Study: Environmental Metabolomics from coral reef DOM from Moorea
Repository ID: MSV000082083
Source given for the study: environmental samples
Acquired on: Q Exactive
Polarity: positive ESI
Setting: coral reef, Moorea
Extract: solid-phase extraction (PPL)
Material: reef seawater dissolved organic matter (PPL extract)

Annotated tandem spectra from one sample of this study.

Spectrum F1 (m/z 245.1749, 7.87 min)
major (20-50%): 93.0700 [C7H9+], 117.0547 [C5H9O3+], 195.1383 [C12H19O2+ (loss of CH6O2)] | dominant (>50%): 85.0286 [C4H5O2+], 85.1014 [C6H13+], 95.0857 [C7H11+], 113.0962 [C7H13O+], 135.1169 [C10H15+], 149.1327 [C11H17+ (loss of C2H8O4)], 177.1276 [C12H17O+ (loss of CH8O3)]
Call: Ion formula C13H25O4+; adduct and structure open. Possibly formed in the source. (p = 1.00)

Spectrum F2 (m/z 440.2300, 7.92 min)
major (20-50%): 355.1543 [C21H23O5+ (loss of CH11NO3)] | dominant (>50%): 107.0856 [C8H11+], 313.1431 [C19H21O4+], 327.1591 [C20H23O4+], 331.1544 [C19H23O5+], 345.1703 [C20H25O5+ (loss of C2H9NO3)], 373.1652 [C21H25O6+ (loss of CH9NO2)], 391.1799, 404.2791, 405.1932
Call: Ion C22H34NO8+, likely [M+NH4]+ of C22H30O8; structure open. (p = 0.96)

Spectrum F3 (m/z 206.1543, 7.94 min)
minor (5-20%): 85.0650 [C5H9O+], 146.0603 | major (20-50%): 206.1543 [C13H20NO+ (precursor)] | dominant (>50%): 105.0701 [C8H9+], 122.0966 [C8H12N+ (loss of C5H8O)]
Call: Ion C13H20NO+, likely [M+H]+ of C13H19NO; structure open. (p = 1.00).
Chance of each structure for C13H19NO [M+H]+: N-(2-phenylethyl)pentanamide, CCCCC(=O)NCCc1ccccc1 (0.19); 3-methyl-n-(2-phenylethyl)butanamide, CC(C)CC(=O)NCCc1ccccc1 (0.19); 2-Methylbutyric acid 2-phenylethylamide, CCC(C)C(=O)NCCc1ccccc1 (0.03); none of these (0.59)

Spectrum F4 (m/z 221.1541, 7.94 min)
major (20-50%): 105.0700 [C8H9+], 119.0857 [C9H11+], 133.1014 [C10H13+ (loss of C4H8O2)], 147.0806 [C10H11O+ (loss of C4H10O)], 147.1170 [C11H15+ (loss of C3H6O2)], 189.0912 | dominant (>50%): 161.0963 [C11H13O+ (loss of C3H8O)], 177.1276 [C12H17O+ (loss of C2H4O)], 193.1589 [C13H21O+ (loss of CO)], 221.1537 [C14H21O2+ (precursor)]
Call: Ion formula C14H21O2+; adduct and structure open. (p = 1.00)

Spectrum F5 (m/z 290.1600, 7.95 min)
minor (5-20%): 194.1623, 290.1597 [C13H24NO6+ (precursor)] | major (20-50%): 87.0442 [C4H7O2+], 101.0598 [C5H9O2+], 173.0811 [C8H13O4+], 273.1332 [C13H21O6+ (loss of NH3)] | dominant (>50%): 83.0494 [C5H7O+], 155.0704 [C8H11O3+], 169.0861 [C9H13O3+], 222.1573
Call: Ion C13H24NO6+, likely [M+NH4]+ of C13H20O6; structure open. (p = 0.99).
Chance of each structure for C13H20O6 [M+NH4]+: CCC1CC(=O)OC(C)CC(=O)OC(C)CC(=O)O1 (0.07); CC1CCC(=O)OC(C)CC(=O)OC(C)CC(=O)O1 (in silico) (0.06); none of these (0.87)

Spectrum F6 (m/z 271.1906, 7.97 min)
minor (5-20%): 99.0805 [C6H11O+], 141.0910 [C8H13O2+] | major (20-50%): 81.0701 [C6H9+], 85.1013 [C6H13+], 95.0855 [C7H11+], 113.0961 [C7H13O+], 129.0546 [C6H9O3+], 177.1274 [C12H17O+ (loss of C3H10O3)], 193.1588 [C13H21O+ (loss of C2H6O3)] | dominant (>50%): 221.1538 [C14H21O2+ (loss of CH6O2)]
Call: Ion C15H27O4+, likely [M+H]+ of C15H26O4; structure open. (p = 0.86)

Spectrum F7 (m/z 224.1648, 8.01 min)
trace (<5%): 124.0758, 136.0757, 150.0912 [C9H12NO+ (loss of C4H10O)], 152.1072 [C9H14NO+ (loss of C4H8O)], 163.0994, 178.1226 [C11H16NO+ (loss of C2H6O)] | minor (5-20%): 164.1071 [C10H14NO+ (loss of C3H8O)] | dominant (>50%): 206.1543 [C13H20NO+ (loss of H2O)], 224.1649 [C13H22NO2+ (precursor)]
Call: Ion C13H22NO2+, likely [M+H]+ of C13H21NO2; structure open. (p = 0.86)

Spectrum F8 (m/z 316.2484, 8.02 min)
trace (<5%): 144.1021 | minor (5-20%): 99.0442 [C5H7O2+], 155.1432 [C10H19O+], 257.1749 [C14H25O4+ (loss of C3H9N)] | dominant (>50%): 85.0286 [C4H5O2+], 316.2483 [C17H34NO4+ (precursor)]
Call: acylcarnitine; CAR 10:0; C17H33NO4; [M+H]+. Branching and the place of the chain on the backbone are not determined.

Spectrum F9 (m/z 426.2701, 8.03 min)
minor (5-20%): 83.0858 [C6H11+], 89.0598 [C4H9O2+], 101.0599 [C5H9O2+], 111.0806 [C7H11O+], 139.1119 [C9H15O+], 161.0811 [C7H13O4+] | major (20-50%): 99.0442 [C5H7O2+], 143.1069 [C8H15O2+] | dominant (>50%): 117.0548 [C5H9O3+], 155.1069 [C9H15O2+]
Call: Ion C19H40NO9+, likely [M+NH4]+ of C19H36O9; structure open. (p = 0.94).
Chance of each structure for C19H36O9 [M+NH4]+: COC(=O)CCCCCCOCCOCCOCCOCCOCC(=O)OC (in silico) (0.11); none of these (0.89)

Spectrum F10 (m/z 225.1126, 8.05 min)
trace (<5%): 91.0543 [C7H7+], 109.1013 [C8H13+], 147.1167 [C11H15+ (loss of CH2O4)], 193.1223 | minor (5-20%): 119.0857 [C9H11+], 137.0599 [C8H9O2+ (loss of C4H8O2)], 193.0860 [C11H13O3+ (loss of CH4O)], 211.0967 [C11H15O4+ (loss of CH2)] | dominant (>50%): 147.0806 [C10H11O+ (loss of C2H6O3)], 165.0913 [C10H13O2+ (loss of C2H4O2)]
Call: Ion formula C12H17O4+; adduct and structure open. (p = 1.00)

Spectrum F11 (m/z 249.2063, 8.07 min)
minor (5-20%): 133.1012 [C10H13+], 161.0961, 175.1120, 217.0865 | major (20-50%): 93.0700 [C7H9+], 189.0912, 189.1276 | dominant (>50%): 115.1119 [C7H15O+], 117.0911 [C6H13O2+], 173.1538 [C10H21O2+ (loss of C3H8O2)]
Call: Ion C13H29O4+, likely [M+H]+ of C13H28O4; structure open. (p = 0.98)

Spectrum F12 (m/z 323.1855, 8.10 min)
minor (5-20%): 105.0700 [C8H9+], 119.0856 [C9H11+], 131.0856 [C10H11+], 145.1013 [C11H13+], 157.1014 [C12H13+], 189.0912 [C12H13O2+], 227.1434 [C16H19O+ (loss of C2H8O4)] | major (20-50%): 245.1539 [C16H21O2+ (loss of C2H6O3)], 255.1382 [C17H19O2+ (loss of CH8O3)] | dominant (>50%): 273.1487 [C17H21O3+ (loss of CH6O2)]
Call: Ion C18H27O5+, likely [M+H]+ of C18H26O5; structure open. (p = 0.89)

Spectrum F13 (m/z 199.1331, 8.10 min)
minor (5-20%): 93.0700 [C7H9+], 95.0856 [C7H11+], 107.0856 [C8H11+ (loss of C3H8O3)], 135.0805 [C9H11O+ (loss of C2H8O2)] | major (20-50%): 125.0598 [C7H9O2+ (loss of C4H10O)], 135.1169 [C10H15+ (loss of CH2O2 + H2O)], 145.1013 [C11H13+ (loss of 3 H2O)], 163.1119 [C11H15O+ (loss of 2 H2O)], 181.1224 [C11H17O2+ (loss of H2O)] | dominant (>50%): 111.0441 [C6H7O2+ (loss of C5H12O)]
Call: Ion C11H19O3+, likely [M+H]+ of C11H18O3; structure open. (p = 0.96)

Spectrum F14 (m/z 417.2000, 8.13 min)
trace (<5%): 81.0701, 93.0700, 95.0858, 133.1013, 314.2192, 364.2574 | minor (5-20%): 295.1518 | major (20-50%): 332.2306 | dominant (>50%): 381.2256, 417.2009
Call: Unknown.

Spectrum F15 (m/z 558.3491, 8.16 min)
minor (5-20%): 83.0858 [C6H11+], 99.0442 [C5H7O2+], 111.0806 [C7H11O+], 161.0813 [C7H13O4+], 202.0645 [C15H8N+], 227.0845, 558.3572 | major (20-50%): 143.1069 [C8H15O2+], 155.1069 [C9H15O2+] | dominant (>50%): 117.0548 [C5H9O3+]
Call: Ion C25H52NO12+, likely [M+NH4]+ of C25H48O12; structure open. (p = 0.95)

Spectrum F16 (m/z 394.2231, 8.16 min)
minor (5-20%): 107.0856 [C8H11+], 121.1013 [C9H13+], 281.1535 [C19H21O2+], 297.1485 [C19H21O3+ (loss of C2H11NO3)], 313.1793 [C20H25O3+ (loss of CH7NO3)], 317.1748 [C19H25O4+ (loss of C2H7NO2)], 359.1857 [C21H27O5+ (loss of H2O + NH3)] | major (20-50%): 341.1751 [C21H25O4+ (loss of 2 H2O + NH3)], 377.1964 [C21H29O6+ (loss of NH3)] | dominant (>50%): 299.1640 [C19H23O3+ (loss of C2H9NO3)]
Call: Ion C21H32NO6+, likely [M+NH4]+ of C21H28O6; structure open. (p = 1.00)

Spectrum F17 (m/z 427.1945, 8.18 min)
trace (<5%): 129.0548 [C6H9O3+], 223.0945 [C10H16NaO4+], 245.1384 [C12H21O5+], 369.1524 [C16H26NaO8+ (loss of C3H6O)] | minor (5-20%): 111.0442 [C6H7O2+], 183.0631 [C7H12NaO4+], 201.1122 [C10H17O4+], 267.1204 [C12H20NaO5+] | major (20-50%): 227.0894 [C9H16NaO5+] | dominant (>50%): 427.1946 [C19H32NaO9+ (precursor)]
Call: Ion C19H32NaO9+, likely [M+Na]+ of C19H32O9; structure open. (p = 0.97)

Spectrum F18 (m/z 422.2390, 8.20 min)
minor (5-20%): 101.0598 [C5H9O2+], 115.0755 [C6H11O2+], 129.0547 [C6H9O3+], 143.0704 [C7H11O3+], 169.0861 [C9H13O3+], 187.0967 [C9H15O4+], 387.2020 [C19H31O8+ (loss of H2O + NH3)] | major (20-50%): 111.0442 [C6H7O2+], 245.1385 [C12H21O5+] | dominant (>50%): 201.1123 [C10H17O4+]
Call: Ion C19H36NO9+, likely [M+NH4]+ of C19H32O9; structure open. (p = 0.98)

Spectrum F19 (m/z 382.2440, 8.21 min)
trace (<5%): 219.1224, 333.1705, 347.1861 | minor (5-20%): 83.0858 [C6H11+], 87.0443 [C4H7O2+], 111.0806 [C7H11O+], 155.1069 [C9H15O2+], 161.0812 [C7H13O4+] | major (20-50%): 143.1069 [C8H15O2+] | dominant (>50%): 117.0548 [C5H9O3+]
Call: Ion C17H36NO8+, likely [M+NH4]+ of C17H32O8; structure open. (p = 0.94)

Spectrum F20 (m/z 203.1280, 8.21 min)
trace (<5%): 125.0963 [C8H13O+ (loss of C2H6O3)] | minor (5-20%): 93.0700 [C7H9+], 121.0649 [C8H9O+ (loss of C2H10O3)], 129.0911 [C7H13O2+ (loss of C3H6O2)], 143.1068 [C8H15O2+ (loss of C2H4O2)] | major (20-50%): 139.0755 [C8H11O2+ (loss of C2H8O2)], 157.0862 [C8H13O3+ (loss of C2H6O)] | dominant (>50%): 83.0858 [C6H11+], 111.0806 [C7H11O+ (loss of C3H8O3)], 189.1124 [C9H17O4+ (loss of CH2)]
Call: Ion C10H19O4+, likely [M+H]+ of C10H18O4; structure open. (p = 0.99).
Chance of each structure for C10H18O4 [M+H]+: 8-ethoxy-8-oxooctanoic acid, CCOC(=O)CCCCCCC(=O)O (0.18); Dimethyl suberate, COC(=O)CCCCCCC(=O)OC (0.13); Sebacic acid, O=C(O)CCCCCCCCC(=O)O (0.09); COC(=O)CCCCCCCC(=O)O (0.08); none of these (0.52)

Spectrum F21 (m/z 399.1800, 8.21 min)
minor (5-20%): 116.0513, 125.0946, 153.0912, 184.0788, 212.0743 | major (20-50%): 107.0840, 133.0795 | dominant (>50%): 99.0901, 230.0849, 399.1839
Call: Not annotated.

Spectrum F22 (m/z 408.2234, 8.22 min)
minor (5-20%): 205.1073 [C9H17O5+] | major (20-50%): 115.0755 [C6H11O2+], 119.0705 [C5H11O3+], 169.0862 [C9H13O3+], 173.0811 [C8H13O4+], 187.0968 [C9H15O4+] | dominant (>50%): 83.0494 [C5H7O+], 87.0443 [C4H7O2+], 101.0599 [C5H9O2+], 155.0705 [C8H11O3+]
Call: Ion C18H34NO9+, likely [M+NH4]+ of C18H30O9; structure open. Class: Carboxylic acids and derivatives. (p = 1.00)

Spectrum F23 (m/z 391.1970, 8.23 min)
minor (5-20%): 149.0235 [C8H5O3+], 173.0815 [C8H13O4+], 187.0970 [C9H15O4+] | major (20-50%): 115.0755 [C6H11O2+], 119.0705 [C5H11O3+], 155.0705 [C8H11O3+], 169.0863 [C9H13O3+] | dominant (>50%): 83.0494 [C5H7O+], 87.0443 [C4H7O2+], 101.0599 [C5H9O2+]
Call: Ion C18H31O9+, likely [M+H]+ of C18H30O9; structure open. (p = 0.96)

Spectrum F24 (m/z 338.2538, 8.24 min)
minor (5-20%): 81.0702 [C6H9+], 97.1014 [C7H13+], 111.1170 [C8H15+], 139.1120 [C9H15O+], 143.1069 [C8H15O2+], 183.1380 [C11H19O2+], 289.2013 [C15H29O5+ (loss of CH7NO)] | major (20-50%): 89.0599 [C4H9O2+] | dominant (>50%): 133.0861 [C6H13O3+], 171.1382 [C10H19O2+]
Call: Ion C16H36NO6+, likely [M+NH4]+ of C16H32O6; structure open. (p = 0.99)

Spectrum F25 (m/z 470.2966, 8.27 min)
trace (<5%): 99.0442 [C5H7O2+], 343.1545, 403.1778, 421.1941 | minor (5-20%): 83.0858 [C6H11+], 111.0806 [C7H11O+], 143.1069 [C8H15O2+], 155.1068 [C9H15O2+], 161.0812 [C7H13O4+] | dominant (>50%): 117.0548 [C5H9O3+]
Call: Ion C21H44NO10+, likely [M+NH4]+ of C21H40O10; structure open. (p = 0.97)

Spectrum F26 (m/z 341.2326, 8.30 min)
minor (5-20%): 107.0492 [C7H7O+], 107.0855 [C8H11+], 109.0649 [C7H9O+], 121.1013 [C9H13+], 149.0963 [C10H13O+], 219.1382, 305.2109 [C19H29O3+ (loss of 2 H2O)] | major (20-50%): 99.0805 [C6H11O+], 273.1849 [C18H25O2+ (loss of CH8O3)] | dominant (>50%): 291.1953 [C18H27O3+ (loss of CH6O2)]
Call: Ion C19H33O5+, likely [M+H]+ of C19H32O5; structure open. (p = 0.95)

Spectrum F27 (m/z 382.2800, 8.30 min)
minor (5-20%): 121.1012 [C9H13+], 177.1123 [C8H17O4+] | major (20-50%): 89.0598 [C4H9O2+], 99.0441 [C5H7O2+], 133.0860 [C6H13O3+], 171.1381 [C10H19O2+], 195.1228 [C8H19O5+], 333.2273 [C17H33O6+ (loss of CH7NO)] | dominant (>50%): 139.1118 [C9H15O+], 183.1382 [C11H19O2+]
Call: Ion C18H40NO7+, likely [M+NH4]+ of C18H36O7; structure open. (p = 1.00)

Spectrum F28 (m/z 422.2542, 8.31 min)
trace (<5%): 99.0441, 101.0600, 107.0493 [C7H7O+], 111.0443, 201.1120 [C10H17O4+], 277.2165 | minor (5-20%): 267.1597 [C15H23O4+] | major (20-50%): 135.0806 [C9H11O+], 223.1331 [C13H19O3+] | dominant (>50%): 179.1069 [C11H15O2+]
Call: Ion C23H36NO6+, likely [M+NH4]+ of C23H32O6; structure open. Class: Benzene and substituted derivatives. (p = 0.98).
Chance of each structure for C23H32O6 [M+NH4]+: CC(C)(c1ccc(OCCOCCO)cc1)c1ccc(OCCOCCO)cc1 (0.18); CC(C)(c1ccc(OCCO)cc1)c1ccc(OCCOCCOCCO)cc1 (in silico) (0.18); none of these (0.64)

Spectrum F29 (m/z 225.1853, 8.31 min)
major (20-50%): 81.0701 [C6H9+], 133.1013, 147.1170 [C11H15+ (loss of C3H10O2)], 151.1119 [C10H15O+ (loss of C4H10O)], 165.1276 [C11H17O+ (loss of C3H8O)], 207.1747 [C14H23O+ (loss of H2O)] | dominant (>50%): 95.0856 [C7H11+], 109.1013 [C8H13+], 165.1640 [C12H21+ (loss of C2H4O2)], 189.1639 [C14H21+ (loss of 2 H2O)]
Call: Ion formula C14H25O2+; adduct and structure open. (p = 1.00)

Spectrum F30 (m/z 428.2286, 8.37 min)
major (20-50%): 99.0442 [C5H7O2+], 283.1335 [C18H19O3+], 301.1436 [C18H21O4+], 315.1591 [C19H23O4+] | dominant (>50%): 94.0653, 260.2374 [C18H30N+], 278.2480 [C18H32NO+], 361.1649 [C20H25O6+ (loss of CH9NO2)], 379.1776, 393.1927 [C21H29O7+ (loss of H2O + NH3)]
Call: Ion formula C21H34NO8+; adduct and structure open. (p = 0.99)
